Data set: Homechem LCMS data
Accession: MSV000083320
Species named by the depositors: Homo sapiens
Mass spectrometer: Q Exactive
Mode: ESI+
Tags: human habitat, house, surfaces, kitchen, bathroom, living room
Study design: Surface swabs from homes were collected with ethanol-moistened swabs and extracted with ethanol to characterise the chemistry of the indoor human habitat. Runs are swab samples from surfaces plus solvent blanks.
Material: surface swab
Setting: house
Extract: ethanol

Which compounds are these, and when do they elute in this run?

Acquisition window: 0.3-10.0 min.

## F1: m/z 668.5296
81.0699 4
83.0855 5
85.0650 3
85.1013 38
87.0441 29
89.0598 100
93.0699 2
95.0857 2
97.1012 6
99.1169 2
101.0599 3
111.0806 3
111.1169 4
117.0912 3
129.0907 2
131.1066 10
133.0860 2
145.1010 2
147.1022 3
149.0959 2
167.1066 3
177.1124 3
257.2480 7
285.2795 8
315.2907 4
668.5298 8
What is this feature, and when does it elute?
Likely formula C35H70O10 ([M+NH4]+, ion C35H74NO10+). Observed at 8.4 min.
Peak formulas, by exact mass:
- m/z 668.5298 C35H74NO10+ (precursor)
- m/z 285.2795 C18H37O2+
- m/z 257.2480 C16H33O2+
- m/z 131.1066 C7H15O2+
- m/z 111.1169 C8H15+
- m/z 97.1012 C7H13+
- m/z 87.0441 C4H7O2+
- m/z 85.1013 C6H13+
- m/z 83.0855 C6H11+
Chance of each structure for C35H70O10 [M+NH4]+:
- 0.16 C=CCOCCOCCOCCOCCOCCOCCOCCOCCOCCOCCCCCCCCCCCCCC (in silico)
- 0.84 none of these

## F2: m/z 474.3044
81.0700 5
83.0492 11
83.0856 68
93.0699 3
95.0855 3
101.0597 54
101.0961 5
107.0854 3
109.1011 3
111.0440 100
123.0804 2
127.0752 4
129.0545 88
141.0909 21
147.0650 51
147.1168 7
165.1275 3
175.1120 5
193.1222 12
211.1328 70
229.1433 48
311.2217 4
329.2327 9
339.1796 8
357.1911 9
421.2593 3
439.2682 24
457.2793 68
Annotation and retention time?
Likely formula C24H40O8 ([M+NH4]+, ion C24H44NO8+). Observed at 6.1 min.
Peak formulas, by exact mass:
- m/z 457.2793 C24H41O8+ (loss of NH3)
- m/z 439.2682 C24H39O7+ (loss of H2O + NH3)
- m/z 357.1911 C18H29O7+
- m/z 329.2327 C18H33O5+
- m/z 311.2217 C18H31O4+
- m/z 229.1433 C12H21O4+
- m/z 211.1328 C12H19O3+
- m/z 193.1222 C12H17O2+
- m/z 175.1120 C12H15O+
- m/z 147.1168 C11H15+
- m/z 147.0650 C6H11O4+
- m/z 141.0909 C8H13O2+
- m/z 129.0545 C6H9O3+
- m/z 127.0752 C7H11O2+
- m/z 111.0440 C6H7O2+
- m/z 101.0961 C6H13O+
- m/z 101.0597 C5H9O2+
- m/z 83.0856 C6H11+
- m/z 83.0492 C5H7O+
- m/z 81.0700 C6H9+
Chance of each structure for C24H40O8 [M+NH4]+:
- 0.21 O=C1CCCCC(=O)OCCCCCCOC(=O)CCCCC(=O)OCCCCCCO1 (in silico)
- 0.79 none of these

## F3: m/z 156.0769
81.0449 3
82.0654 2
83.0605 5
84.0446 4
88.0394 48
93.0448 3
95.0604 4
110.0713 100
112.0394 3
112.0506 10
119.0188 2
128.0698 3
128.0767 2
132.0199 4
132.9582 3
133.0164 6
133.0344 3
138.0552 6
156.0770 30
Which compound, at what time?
Likely formula C6H9N3O2 ([M+H]+, ion C6H10N3O2+). Class: Carboxylic acids and derivatives. Observed at 0.4 min.
Peak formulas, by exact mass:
- m/z 156.0770 C6H10N3O2+ (precursor)
- m/z 112.0506 C4H6N3O+ (loss of C2H4O)
- m/z 110.0713 C5H8N3+ (loss of CH2O2)
- m/z 88.0394 C3H6NO2+ (loss of C3H4N2)
- m/z 84.0446 C4H6NO+ (loss of C2H4N2O)
- m/z 83.0605 C4H7N2+ (loss of C2H3NO2)
Chance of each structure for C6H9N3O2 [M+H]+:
- 0.24 3-(1-Pyrazolyl)-alanine, NC(Cn1cccn1)C(=O)O
- 0.08 histidine, NC(Cc1c[nH]cn1)C(=O)O
- 0.68 none of these

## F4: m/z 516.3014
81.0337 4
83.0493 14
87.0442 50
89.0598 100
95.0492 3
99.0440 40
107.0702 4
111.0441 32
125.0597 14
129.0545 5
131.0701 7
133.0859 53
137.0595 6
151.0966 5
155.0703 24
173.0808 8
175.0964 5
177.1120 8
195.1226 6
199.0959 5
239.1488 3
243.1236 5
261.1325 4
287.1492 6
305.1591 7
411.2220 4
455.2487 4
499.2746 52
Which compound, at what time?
Best ion formula, uncertain: C22H46NO12+. Observed at 2.6 min.
Peak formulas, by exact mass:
- m/z 499.2746 C22H43O12+ (loss of NH3)
- m/z 261.1325 C12H21O6+
- m/z 243.1236 C12H19O5+
- m/z 199.0959 C10H15O4+
- m/z 195.1226 C8H19O5+
- m/z 177.1120 C8H17O4+
- m/z 175.0964 C8H15O4+
- m/z 173.0808 C8H13O4+
- m/z 155.0703 C8H11O3+
- m/z 151.0966 C6H15O4+
- m/z 137.0595 C8H9O2+
- m/z 133.0859 C6H13O3+
- m/z 131.0701 C6H11O3+
- m/z 129.0545 C6H9O3+
- m/z 125.0597 C7H9O2+
- m/z 111.0441 C6H7O2+
- m/z 99.0440 C5H7O2+
- m/z 89.0598 C4H9O2+
- m/z 87.0442 C4H7O2+
- m/z 83.0493 C5H7O+
- m/z 81.0337 C5H5O+
Chance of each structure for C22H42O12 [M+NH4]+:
- 0.28 OCCOCCOCCOCCOC1COC2C(OCCOCCOCCOCCO)COC12
- 0.06 O=C(CCCCC(=O)OCCOCCOCCOCCO)OCCOCCOCCOCCO
- 0.03 OCCOCCOCCOCCOCCOC1COC2C(OCCOCCOCCO)COC12 (in silico)
- 0.63 none of these

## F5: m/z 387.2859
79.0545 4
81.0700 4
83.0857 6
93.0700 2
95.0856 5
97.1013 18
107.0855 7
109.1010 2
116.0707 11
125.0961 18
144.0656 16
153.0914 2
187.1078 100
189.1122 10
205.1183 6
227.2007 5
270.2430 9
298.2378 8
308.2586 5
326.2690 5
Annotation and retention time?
Formula only (level 4): C20H38N2O5, [M+H]+. Observed at 5.0 min.
Peak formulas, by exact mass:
- m/z 326.2690 C19H36NO3+ (loss of CH3NO2)
- m/z 308.2586 C19H34NO2+ (loss of CH5NO3)
- m/z 298.2378 C17H32NO3+ (loss of C3H7NO2)
- m/z 270.2430 C16H32NO2+
- m/z 227.2007 C14H27O2+
- m/z 205.1183 C8H17N2O4+
- m/z 187.1078 C8H15N2O3+
- m/z 144.0656 C6H10NO3+
- m/z 125.0961 C8H13O+
- m/z 116.0707 C5H10NO2+
- m/z 107.0855 C8H11+
- m/z 97.1013 C7H13+
- m/z 95.0856 C7H11+
- m/z 83.0857 C6H11+
- m/z 81.0700 C6H9+
- m/z 79.0545 C6H7+

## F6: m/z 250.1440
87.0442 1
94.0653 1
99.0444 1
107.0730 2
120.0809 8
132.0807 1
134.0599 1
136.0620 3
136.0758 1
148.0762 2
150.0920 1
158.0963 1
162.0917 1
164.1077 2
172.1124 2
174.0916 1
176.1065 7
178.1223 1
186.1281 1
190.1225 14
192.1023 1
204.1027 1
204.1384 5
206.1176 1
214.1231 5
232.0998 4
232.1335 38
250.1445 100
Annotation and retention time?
The ion is C14H20NO3+. Observed at 0.6 min.
Peak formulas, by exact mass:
- m/z 250.1445 C14H20NO3+ (precursor)
- m/z 232.1335 C14H18NO2+ (loss of H2O)
- m/z 214.1231 C14H16NO+ (loss of 2 H2O)
- m/z 204.1384 C13H18NO+ (loss of CH2O2)
- m/z 190.1225 C12H16NO+ (loss of C2H4O2)
- m/z 176.1065 C11H14NO+ (loss of C3H6O2)
- m/z 172.1124 C12H14N+ (loss of C2H6O3)
- m/z 164.1077 C10H14NO+ (loss of C4H6O2)
- m/z 148.0762 C9H10NO+
- m/z 120.0809 C8H10N+

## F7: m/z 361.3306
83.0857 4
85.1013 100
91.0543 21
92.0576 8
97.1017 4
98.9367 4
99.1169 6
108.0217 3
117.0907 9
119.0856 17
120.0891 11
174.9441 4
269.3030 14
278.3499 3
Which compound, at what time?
Likely formula C21H44O4 ([M+H]+, ion C21H45O4+). Observed at 7.7 min.
Peak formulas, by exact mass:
- m/z 119.0856 C9H11+
- m/z 117.0907 C6H13O2+
- m/z 99.1169 C7H15+
- m/z 91.0543 C7H7+
- m/z 85.1013 C6H13+
- m/z 83.0857 C6H11+
Chance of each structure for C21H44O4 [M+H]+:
- 0.16 2-[2-(2-pentadecoxyethoxy)ethoxy]ethanol, CCCCCCCCCCCCCCCOCCOCCOCCO
- 0.03 1-[1-(1-dodecoxypropan-2-yloxy)propan-2-yloxy]propan-2-ol, CCCCCCCCCCCCOCC(C)OCC(C)OCC(C)O
- 0.81 none of these

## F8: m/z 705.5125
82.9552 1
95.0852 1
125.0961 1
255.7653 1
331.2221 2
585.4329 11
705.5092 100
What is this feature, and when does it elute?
Likely formula C36H74O11 ([M+Na]+, ion C36H74NaO11+). This ion alone may not settle the call. Observed at 7.6 min.
Peak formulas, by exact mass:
- m/z 705.5092 C36H74NaO11+ (precursor)
- m/z 585.4329 C31H62NaO8+
- m/z 125.0961 C8H13O+
- m/z 95.0852 C7H11+

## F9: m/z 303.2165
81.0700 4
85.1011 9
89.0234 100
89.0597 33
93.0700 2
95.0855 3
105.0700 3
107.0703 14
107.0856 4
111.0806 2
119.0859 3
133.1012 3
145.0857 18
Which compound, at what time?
Likely formula C16H30O5 ([M+H]+, ion C16H31O5+). Observed at 6.7 min.
Peak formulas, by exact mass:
- m/z 145.0857 C7H13O3+
- m/z 107.0856 C8H11+
- m/z 107.0703 C4H11O3+
- m/z 89.0597 C4H9O2+
- m/z 89.0234 C3H5O3+
- m/z 85.1011 C6H13+

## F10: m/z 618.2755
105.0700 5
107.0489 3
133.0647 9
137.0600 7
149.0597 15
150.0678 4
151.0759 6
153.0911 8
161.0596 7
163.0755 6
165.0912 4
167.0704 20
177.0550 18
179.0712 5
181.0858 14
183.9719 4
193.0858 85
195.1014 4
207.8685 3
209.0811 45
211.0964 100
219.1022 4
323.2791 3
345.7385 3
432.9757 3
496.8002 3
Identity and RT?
Likely formula C28H40O14 ([M+NH4]+, ion C28H44NO14+). Class: Lignan glycosides. Observed at 2.8 min.
Peak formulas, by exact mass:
- m/z 219.1022 C13H15O3+
- m/z 211.0964 C11H15O4+
- m/z 209.0811 C11H13O4+
- m/z 193.0858 C11H13O3+
- m/z 181.0858 C10H13O3+
- m/z 179.0712 C10H11O3+
- m/z 177.0550 C10H9O3+
- m/z 167.0704 C9H11O3+
- m/z 165.0912 C10H13O2+
- m/z 163.0755 C10H11O2+
- m/z 161.0596 C10H9O2+
- m/z 153.0911 C9H13O2+
- m/z 151.0759 C9H11O2+
- m/z 149.0597 C9H9O2+
- m/z 137.0600 C8H9O2+
- m/z 133.0647 C9H9O+
- m/z 105.0700 C8H9+
Chance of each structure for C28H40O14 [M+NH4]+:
- 0.06 COc1cc(C(OC2OC(CO)C(O)C(O)C2O)C(CO)Oc2c(OC)cc(CCCO)cc2OC)cc(OC)c1O (in silico)
- 0.04 COc1cc(CCCO)cc(OC)c1OC(CO)C(O)c1cc(OC)c(OC2OC(CO)C(O)C(O)C2O)c(OC)c1 (in silico)
- 0.03 COc1cc(C(O)C(COC2OC(CO)C(O)C(O)C2O)Oc2c(OC)cc(CCCO)cc2OC)cc(OC)c1O (in silico)
- 0.87 none of these
